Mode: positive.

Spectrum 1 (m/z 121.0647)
53.0391/0.03 <C4H5+ (loss of C4H4O)>;81.0448/0.17;91.0542/0.32 <C7H7+ (loss of CH2O)>;93.0698/0.47 <C7H9+ (loss of CO)>
95.0490/0.06 <C6H7O+ (loss of C2H2)>;103.0541/0.44 <C8H7+ (loss of H2O)>;121.0646/1.00 <C8H9O+ (precursor)>
Annotation?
Composition C8H9O+; not identified further. It comes off at 23 s.

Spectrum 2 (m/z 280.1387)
69.0338/0.08 <C4H5O+>;72.0810/0.36 <C4H10N+>;81.0336/0.12 <C5H5O+>;84.0808/0.67 <C5H10N+>
85.0285/0.17 <C4H5O2+>;86.0965/0.24 <C5H12N+>;97.0284/0.19 <C5H5O2+>;98.0601/0.12 <C5H8NO+>
102.0913/0.10 <C5H12NO+>;104.1070/0.49 <C5H14NO+>;118.0862/0.29 <C5H12NO2+>;127.0389/0.12 <C6H7O3+>
128.0705/0.25 <C6H10NO2+>;130.0862/0.68 <C6H12NO2+>;150.0914/0.11 <C9H12NO+>;166.0529/0.11
191.0392/0.09;196.0965/0.25 <C10H14NO3+ (loss of CH8O4)>;198.1123/0.16 <C10H16NO3+ (loss of CH6O4)>;216.1231/0.69 <C10H18NO4+ (loss of CH2O2 + H2O)>
221.0185/0.64;225.1232/0.12;234.1336/0.18 <C10H20NO5+ (loss of CH2O2)>;244.0822/0.07
244.1179/0.51 <C11H18NO5+ (loss of 2 H2O)>;262.0925/0.09;262.1282/1.00 <C11H20NO6+ (loss of H2O)>;280.1411/0.08 <C11H22NO7+ (precursor)>
Best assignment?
C11H22NO7+; most likely C11H21NO7 as [M+H]+. No structure assigned. It comes off at 21 s.
Ranked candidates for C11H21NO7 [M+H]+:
CC(C)C(NCC(=O)C(O)C(O)C(O)CO)C(=O)O (0.14)
N-(1-Deoxy-1-fructosyl)valine, CC(C)C(NCC1(O)OC(CO)C(O)C1O)C(=O)O (0.11)
N-(1-deoxy-fructopyranos-1-yl)-valine betaine, CC(C)C(NCC1(O)OCC(O)C(O)C1O)C(=O)O (0.09)
something else (0.66)

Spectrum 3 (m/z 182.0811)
87.0440/0.16;91.0541/0.10 <C7H7+ (loss of C2H5NO3)>;96.0443/0.17;119.0491/0.27 <C8H7O+ (loss of CH5NO2)>
123.0439/0.46 <C7H7O2+ (loss of C2H5NO)>;136.0756/1.00 <C8H10NO+ (loss of CH2O2)>;147.0439/0.21 <C9H7O2+ (loss of H2O + NH3)>;165.0545/0.33 <C9H9O3+ (loss of NH3)>
182.0808/0.15 <C9H12NO3+ (precursor)>
What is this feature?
Level 2: Tyrosine | C9H11NO3 | [M+H]+ | NC(Cc1ccc(O)cc1)C(=O)O. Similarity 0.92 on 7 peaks. It comes off at 20 s.

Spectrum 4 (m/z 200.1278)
74.0968/0.65 <C4H12N+>;100.0759/0.29 <C5H10NO+>;119.9606/0.04;128.0619/0.06
146.9609/0.09;153.9581/0.06;155.9750/0.10;156.1037/0.06
176.9812/0.23;177.9567/0.08;182.1181/0.10 <C10H16NO2+ (loss of H2O)>;200.1277/1.00 <C10H18NO3+ (precursor)>
What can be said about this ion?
Composition C10H18NO3+; not identified further. It comes off at 7 s.

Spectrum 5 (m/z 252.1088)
99.0440/0.04 <C5H7O2+>;117.0545/0.09 <C5H9O3+>;121.0647/0.06;136.0617/1.00 <C5H6N5+>
162.0774/0.13;188.0564/0.06;192.0513/0.07;206.0664/0.04
234.0613/0.04
Which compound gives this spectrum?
C10H13N5O3, [M+H]+: Deoxyadenosine or an isomer (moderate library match). Nc1ncnc2c1ncn2C1CC(O)C(CO)O1 Could also be cordycepin (Nc1ncnc2c1ncn2C1OC(CO)CC1O). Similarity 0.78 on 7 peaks. It comes off at 24 s.

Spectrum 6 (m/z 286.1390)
70.0654/0.64 <C4H8N+>;72.0810/0.07 <C4H10N+>;84.0444/0.05 <C4H6NO+>;84.0808/0.11 <C5H10N+>
85.0285/0.07 <C4H5O2+>;86.0966/0.05 <C5H12N+>;87.0438/0.04 <C4H7O2+>;106.0287/0.05 <C6H4NO+>
112.0756/1.00 <C6H10NO+>;114.0550/0.05 <C5H8NO2+>;116.0706/0.04 <C5H10NO2+>;124.0392/0.30 <C6H6NO2+>
124.0758/0.04 <C7H10NO+>;140.0704/0.59 <C7H10NO2+>;153.0407/0.06;157.0970/0.06 <C7H13N2O2+>
169.1333/0.09 <C9H17N2O+>;185.0919/0.58 <C8H13N2O3+>;197.0550/0.06 <C8H9N2O4+ (loss of C4H11NO)>;286.1384/0.16 <C12H20N3O5+ (precursor)>
Annotation?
C12H20N3O5+; most likely C12H19N3O5 as [M+H]+. No structure assigned. It comes off at 26 s.

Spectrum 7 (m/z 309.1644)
72.0810/0.04;81.0336/0.16 <C5H5O+>;82.0652/0.09 <C5H8N+>;84.0808/1.00 <C5H10N+>
86.0965/0.08 <C5H12N+>;96.0443/0.08 <C5H6NO+>;110.0599/0.11 <C6H8NO+>;111.0440/0.09 <C6H7O2+>
112.1119/0.04;128.0705/0.68 <C6H10NO2+>;130.0498/0.05;130.0862/0.41 <C6H12NO2+>
147.1127/0.13 <C6H15N2O2+>;164.1067/0.07 <C10H14NO+>;194.1174/0.04 <C11H16NO2+>;212.1279/0.06 <C11H18NO3+ (loss of CH7NO4)>
225.1232/0.64 <C11H17N2O3+ (loss of CH8O4)>;255.1337/0.05 <C12H19N2O4+ (loss of 3 H2O)>;256.1173/0.05 <C12H18NO5+ (loss of 2 H2O + NH3)>;273.1439/0.31 <C12H21N2O5+ (loss of 2 H2O)>
291.1543/0.20 <C12H23N2O6+ (loss of H2O)>;309.1649/0.21 <C12H25N2O7+ (precursor)>
What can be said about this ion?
C12H24N2O7, [M+H]+: fructosyl-lysine or an isomer (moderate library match). NC(CCCCNCC(=O)C(O)C(O)C(O)CO)C(=O)O. It comes off at 19 s.

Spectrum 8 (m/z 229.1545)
58.0655/0.02 <C3H8N+>;60.0812/0.04 <C3H10N+>;70.0654/0.10 <C4H8N+>;114.0549/0.02 <C5H8NO2+>
124.0756/0.02 <C7H10NO+>;142.0862/0.19 <C7H12NO2+ (loss of C4H9NO)>;170.0811/0.02 <C8H12NO3+ (loss of C3H9N)>;229.1545/1.00 <C11H21N2O3+ (precursor)>
What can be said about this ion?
Composition C11H21N2O3+; not identified further. It comes off at 21 s.

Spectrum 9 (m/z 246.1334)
84.0810/0.11 <C5H10N+>;156.1024/0.09 <C8H14NO2+ (loss of C3H6O3)>;197.0723/0.08;228.1223/0.12 <C11H18NO4+ (loss of H2O)>
234.1716/0.07;246.1333/1.00 <C11H20NO5+ (precursor)>
What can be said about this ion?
C11H20NO5+; most likely C11H19NO5 as [M+H]+. No structure assigned. It comes off at 12 s.
Ranked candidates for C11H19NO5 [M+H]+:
CC(=O)NC1C(C(C)C)OC2(CO)OC1C2O (0.07)
3-(1-ethoxycarbonylpiperidin-4-yl)oxypropanoic acid, CCOC(=O)N1CCC(OCCC(=O)O)CC1 (0.04)
CCOC(=O)OC(C)OC(=O)C1CCCN1C (0.04)
something else (0.85)

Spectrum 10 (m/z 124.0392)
53.0390/0.01 <C4H5+ (loss of C2HNO2)>;64.9275/0.01;67.0546/0.01;79.0181/0.01 <C5H3O+ (loss of CH3NO)>
79.0541/0.01;80.0497/0.07 <C5H6N+ (loss of CO2)>;81.0698/0.02;83.0605/0.02
95.0491/0.03;96.0443/0.08 <C5H6NO+ (loss of CO)>;97.0076/0.01;97.0284/0.15 <C5H5O2+ (loss of HCN)>
100.0246/0.01;112.0391/0.01;124.0393/1.00 <C6H6NO2+ (precursor)>
What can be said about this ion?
Composition C6H6NO2+; not identified further. It comes off at 5 s.

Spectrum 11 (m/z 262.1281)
69.0338/0.09 <C4H5O+>;72.0810/0.62 <C4H10N+>;84.0808/0.39 <C5H10N+>;85.0285/0.10 <C4H5O2+>
86.0964/0.05 <C5H12N+>;87.0315/0.07;97.0284/0.17 <C5H5O2+>;99.0440/0.05 <C5H7O2+>
102.0913/0.13 <C5H12NO+>;104.1069/0.21 <C5H14NO+>;112.0392/0.07 <C5H6NO2+>;114.0913/0.06 <C6H12NO+>
118.0862/0.41 <C5H12NO2+>;127.0388/0.15 <C6H7O3+>;130.0862/0.30 <C6H12NO2+>;143.0576/0.11
144.1018/0.17 <C7H14NO2+>;150.0914/0.11 <C9H12NO+>;154.0861/0.05 <C8H12NO2+>;161.0682/0.10
180.1016/0.05 <C10H14NO2+ (loss of CH6O4)>;196.0966/0.18 <C10H14NO3+ (loss of CH6O3)>;198.1122/0.35 <C10H16NO3+ (loss of CH2O2 + H2O)>;216.1230/1.00 <C10H18NO4+ (loss of CH2O2)>
217.1265/0.06;234.1333/0.12 <C10H20NO5+ (loss of CO)>;244.1178/0.69 <C11H18NO5+ (loss of H2O)>;262.1280/0.60 <C11H20NO6+ (precursor)>
Annotation?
Composition C11H20NO6+; not identified further. Class: Carboxylic acids and derivatives. It comes off at 20 s.

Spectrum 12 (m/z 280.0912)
86.0964/0.16 <C5H12N+>;104.1069/0.79 <C5H14NO+ choline>;221.0184/1.00 <C5H11NaO6P+ (loss of C3H9N)>;280.0917/0.31 <C8H20NNaO6P+ (precursor)>
Identity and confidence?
C8H20NO6P, seen as [M+Na]+; assigned to Glycero-3-phosphocholine, C[N+](C)(C)CCOP(=O)([O-])OCC(O)CO. It comes off at 16 s.
Ranked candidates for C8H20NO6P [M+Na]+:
Glycero-3-phosphocholine, C[N+](C)(C)CCOP(=O)([O-])OCC(O)CO (0.98)
something else (0.02)

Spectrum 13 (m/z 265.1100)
81.0448/0.07 <C4H5N2+>;86.0601/0.05 <C4H8NO+>;98.0600/0.04 <C5H8NO+>;104.1069/0.10
122.0712/1.00 <C6H8N3+>;144.0477/0.32 <C6H10NOS+>;144.1018/0.05;230.1021/0.04
248.1125/0.17
What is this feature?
Composition C12H17N4OS+; not identified further. Class: Diazines. It comes off at 17 s.

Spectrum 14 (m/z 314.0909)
97.0284/0.65 <C5H5O2+>;136.0617/1.00 <C5H6N5+ protonated adenine>;143.0161/0.05 <C6H7O2S+>;164.0565/0.07 <C6H6N5O+>
178.0722/0.04 <C7H8N5O+>;314.0909/0.10 <C11H16N5O4S+ (precursor)>
Which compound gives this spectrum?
[M+H]+, C11H15N5O4S, CS(=O)CC1OC(n2cnc3c(N)ncnc32)C(O)C1O, 5'-Deoxy-5'-(methylsulfinyl)adenosine [level 2]. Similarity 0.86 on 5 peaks. It comes off at 22 s.

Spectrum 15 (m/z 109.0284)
53.0391/0.46 <C4H5+ (loss of C2O2)>;67.0546/0.17;81.0336/1.00 <C5H5O+ (loss of CO)>;81.0699/0.09
82.0652/0.06;90.9479/0.06;109.0284/0.33 <C6H5O2+ (precursor)>
Which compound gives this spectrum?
Composition C6H5O2+; not identified further. It comes off at 5 s.
Ranked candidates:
5-Hydroxymethyl-2-furancarboxaldehyde, O=Cc1ccc(CO)o1 as [M+H-H2O]+ (0.09)
pyrylium-3-carbaldehyde, O=Cc1ccc[o+]c1 as [M]+ (0.04)
1,4-benzoquinone, O=C1C=CC(=O)C=C1 as [M+H]+ (0.04)
4-oxohexa-2,5-dienoic acid, C=CC(=O)C=CC(=O)O as [M+H-H2O]+ (0.04)
something else (0.79)

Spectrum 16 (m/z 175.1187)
60.0560/0.65;70.0654/1.00 <C4H8N+>;72.0810/0.07 <C4H10N+>;112.0868/0.09 <C5H10N3+ (loss of CH5NO2)>
116.0705/0.62 <C5H10NO2+ (loss of CH5N3)>;130.0974/0.23 <C5H12N3O+ (loss of CH3NO)>;132.0208/0.08;158.0923/0.20 <C6H12N3O2+ (loss of NH3)>
175.1188/0.61 <C6H15N4O2+ (precursor)>
What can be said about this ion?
Level 2: Arginine | C6H14N4O2 | [M+H]+ | N=C(N)NCCCC(N)C(=O)O. It comes off at 15 s.

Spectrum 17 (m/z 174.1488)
58.0656/0.09 <C3H8N+>;59.0733/0.06;60.0560/0.09;60.0812/0.28 <C3H10N+>
69.0701/0.04 <C5H9+>;70.0654/0.16 <C4H8N+>;72.0810/0.02 <C4H10N+>;73.0650/0.02 <C4H9O+>
82.0652/0.01 <C5H8N+ (loss of C4H12O2)>;112.0868/0.01;116.0705/0.10 <C5H10NO2+ (loss of C4H10)>;128.0341/0.03
128.0705/0.09;128.1067/0.01 <C7H14NO+ (loss of C2H6O)>;130.0974/0.03;158.0600/0.02
158.0924/0.03;174.1487/1.00 <C9H20NO2+ (precursor)>
Which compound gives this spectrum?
Composition C9H20NO2+; not identified further. It comes off at 26 s.

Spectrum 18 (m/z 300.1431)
70.0654/0.05 <C4H8N+>;84.0808/0.04 <C5H10N+>;121.0647/1.00 <C8H9O+>;144.0654/0.05 <C6H10NO3+>
150.0913/0.16 <C9H12NO+>;162.0761/0.09 <C6H12NO4+>;264.1229/0.07 <C14H18NO4+ (loss of 2 H2O)>;282.1330/0.85 <C14H20NO5+ (loss of H2O)>
283.1367/0.06;300.1440/0.08 <C14H22NO6+ (precursor)>
Identity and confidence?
C14H22NO6+; most likely C14H21NO6 as [M+H]+. No structure assigned. It comes off at 24 s.
Ranked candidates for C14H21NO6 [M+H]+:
Oc1ccc(CCNCC2(O)OCC(O)C(O)C2O)cc1 (in silico) (0.06)
OCC1OC(O)(CNCCc2ccc(O)cc2)C(O)C1O (in silico) (0.05)
something else (0.89)

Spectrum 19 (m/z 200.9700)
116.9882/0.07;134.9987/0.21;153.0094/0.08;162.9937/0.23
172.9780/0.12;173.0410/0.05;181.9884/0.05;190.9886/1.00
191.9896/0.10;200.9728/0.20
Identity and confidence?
Unknown. It comes off at 14 s.

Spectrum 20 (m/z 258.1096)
86.0964/0.08 <C5H12N+>;104.1069/1.00 <C5H14NO+>;124.9997/0.11 <C2H6O4P+>;184.0732/0.08 <C5H15NO4P+ (loss of C3H6O2)>
258.1098/0.11 <C8H21NO6P+ (precursor)>
Best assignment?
Level 2: Glycero-3-phosphocholine | C8H20NO6P | [M+H]+ | C[N+](C)(C)CCOP(=O)([O-])OCC(O)CO. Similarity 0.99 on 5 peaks. It comes off at 19 s.

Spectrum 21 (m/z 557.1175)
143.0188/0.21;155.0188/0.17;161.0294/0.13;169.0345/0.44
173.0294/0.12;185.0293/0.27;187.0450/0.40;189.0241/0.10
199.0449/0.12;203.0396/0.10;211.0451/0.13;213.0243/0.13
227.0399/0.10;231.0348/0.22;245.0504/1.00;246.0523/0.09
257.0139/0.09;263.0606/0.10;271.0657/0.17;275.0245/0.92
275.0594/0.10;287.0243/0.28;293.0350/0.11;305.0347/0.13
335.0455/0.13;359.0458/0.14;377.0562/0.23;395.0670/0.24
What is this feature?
Not annotated. It comes off at 19 s.

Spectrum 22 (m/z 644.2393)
61.0287/0.05 <C2H5O2+>;69.0338/0.07 <C4H5O+>;85.0285/1.00 <C4H5O2+>;91.0390/0.06 <C3H7O3+>
97.0284/0.25 <C5H5O2+>;99.0441/0.04 <C5H7O2+>;109.0284/0.23 <C6H5O2+>;127.0389/0.42 <C6H7O3+>
141.0545/0.37 <C7H9O3+>;145.0494/0.71 <C6H9O4+>;163.0600/0.19 <C6H11O5+>;177.0538/0.04 <C10H9O3+>
207.0645/0.08 <C11H11O4+>;267.0854/0.09 <C13H15O6+>;325.1136/0.05 <C12H21O10+>
What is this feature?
Composition C25H42NO18+; not identified further. It comes off at 26 s.

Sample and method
Source given for the study: C57BL/6N
Instrument: Q Exactive
Study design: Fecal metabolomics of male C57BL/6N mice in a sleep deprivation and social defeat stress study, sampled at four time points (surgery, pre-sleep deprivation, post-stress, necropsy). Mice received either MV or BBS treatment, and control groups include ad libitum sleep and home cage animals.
Run details: time: necropsy; method: C18 reverse phase, positive mode, Q Exactive; extract: methanol-water (1:1); latitude and longitude as deposited: 42.06 N, 87.67 W; material: control food
Data set: ONR Primary - Stool
